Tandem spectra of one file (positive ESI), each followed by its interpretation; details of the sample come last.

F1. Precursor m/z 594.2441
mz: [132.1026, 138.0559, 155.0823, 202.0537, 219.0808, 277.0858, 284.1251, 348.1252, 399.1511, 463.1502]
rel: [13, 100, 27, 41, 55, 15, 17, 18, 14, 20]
assignment: ["C6H14NO2+", "C7H8NO2+", "C7H11N2O2+", "C8H12NO3S+", null, null, "C12H18N3O5+", null, null, "C17H27N4O9S+"]
-> Likely formula C23H39N5O11S ([M+H]+, ion C23H40N5O11S+). Estimated probability 0.93. Eluted at 2.2 min.

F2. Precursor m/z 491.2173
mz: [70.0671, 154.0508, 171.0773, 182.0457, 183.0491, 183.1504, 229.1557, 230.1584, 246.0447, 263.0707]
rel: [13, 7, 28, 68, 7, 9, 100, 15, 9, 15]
assignment: [null, "C7H8NO3+", "C7H11N2O3+", "C8H8NO4+", null, "C10H19N2O+", "C11H21N2O3+", null, "C9H12NO5S+", null]
-> Likely formula C20H34N4O8S ([M+H]+, ion C20H35N4O8S+). Likely class: Polypeptides. Estimated probability 0.98. Eluted at 2.3 min.

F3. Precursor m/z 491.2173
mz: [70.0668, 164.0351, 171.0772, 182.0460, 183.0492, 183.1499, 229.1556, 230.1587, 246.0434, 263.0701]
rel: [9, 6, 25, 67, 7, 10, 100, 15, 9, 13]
assignment: [null, "C8H6NO3+", "C7H11N2O3+", "C8H8NO4+", null, "C10H19N2O+", "C11H21N2O3+", null, "C9H12NO5S+", null]
-> Likely formula C20H34N4O8S ([M+H]+, ion C20H35N4O8S+). Likely class: Polypeptides. Estimated probability 0.98. Eluted at 2.3 min.

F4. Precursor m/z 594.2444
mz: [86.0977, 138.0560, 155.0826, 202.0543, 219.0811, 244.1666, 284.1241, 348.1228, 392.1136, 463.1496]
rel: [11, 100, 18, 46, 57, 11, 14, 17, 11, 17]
assignment: ["C5H12N+", "C7H8NO2+", "C7H11N2O2+", "C8H12NO3S+", null, "C11H22N3O3+", null, "C13H22N3O6S+", "C14H22N3O8S+", "C17H27N4O9S+"]
-> Likely formula C23H39N5O11S ([M+H]+, ion C23H40N5O11S+). Estimated probability 0.92. Eluted at 2.3 min.

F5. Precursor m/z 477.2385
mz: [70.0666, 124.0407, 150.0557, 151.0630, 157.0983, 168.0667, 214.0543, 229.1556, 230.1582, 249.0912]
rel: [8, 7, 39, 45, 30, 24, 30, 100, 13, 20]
assignment: [null, "C6H6NO2+", "C8H8NO2+", "C8H9NO2+•", "C7H13N2O2+", "C8H10NO3+", "C9H12NO3S+", "C11H21N2O3+", null, null]
-> Likely formula C20H36N4O7S ([M+H]+, ion C20H37N4O7S+). Likely class: Polypeptides. Estimated probability 0.90. Eluted at 2.3 min.
Possible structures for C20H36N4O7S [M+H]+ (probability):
  CCC(C)C(NC(=O)C1CCCN1C(=O)C(CCS(C)=O)NC(=O)C(N)C(C)O)C(=O)O (in silico) (0.08)
  CC(C)CC(NC(=O)C1CCCN1C(=O)C(CCS(C)=O)NC(=O)C(N)C(C)O)C(=O)O (in silico) (0.03)
  not listed (0.89)

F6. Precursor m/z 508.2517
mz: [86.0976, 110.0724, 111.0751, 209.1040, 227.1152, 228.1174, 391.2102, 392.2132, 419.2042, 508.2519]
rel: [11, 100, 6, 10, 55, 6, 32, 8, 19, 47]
assignment: ["C5H12N+", "C5H8N3+", null, "C9H13N4O2+", "C9H15N4O3+", null, "C18H27N6O4+", null, "C19H27N6O5+ (C3H7NO2 lost)", "C22H34N7O7+ precursor"]
-> Likely formula C22H33N7O7 ([M+H]+, ion C22H34N7O7+). Likely class: Polypeptides. Estimated probability 0.93. Eluted at 2.4 min.
Possible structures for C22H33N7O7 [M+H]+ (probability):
  CCC(C)C(NC(=O)CNC(=O)C1CCC(=O)N1)C(=O)NC(Cc1cnc[nH]1)C(=O)NC(C)C(=O)O (in silico) (0.21)
  not listed (0.79)

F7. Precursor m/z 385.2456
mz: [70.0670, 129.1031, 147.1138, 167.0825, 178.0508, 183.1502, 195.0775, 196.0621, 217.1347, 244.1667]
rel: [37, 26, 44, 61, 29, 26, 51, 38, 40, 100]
assignment: [null, "C6H13N2O+", "C6H15N2O2+", "C8H11N2O2+", "C9H8NO3+", "C10H19N2O+", "C9H11N2O3+", "C9H10NO4+", null, "C11H22N3O3+"]
-> Likely formula C18H32N4O5 ([M+H]+, ion C18H33N4O5+). Likely class: Polypeptides. Estimated probability 0.96. Eluted at 2.5 min.

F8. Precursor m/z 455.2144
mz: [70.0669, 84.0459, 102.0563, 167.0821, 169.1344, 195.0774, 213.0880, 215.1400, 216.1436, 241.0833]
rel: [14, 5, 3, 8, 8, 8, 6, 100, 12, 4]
assignment: [null, null, null, "C8H11N2O2+", "C9H17N2O+", "C9H11N2O3+", "C9H13N2O4+", "C10H19N2O3+", null, null]
-> The ion is C20H31N4O8+. Likely class: Polypeptides. Estimated probability 0.99. Eluted at 2.5 min.

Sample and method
Organism: Escherichia coli
Acquired on: impact HD
Extract: methanol-water (4:1)
Genotype: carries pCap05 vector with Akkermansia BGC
Strain: BL21
Title: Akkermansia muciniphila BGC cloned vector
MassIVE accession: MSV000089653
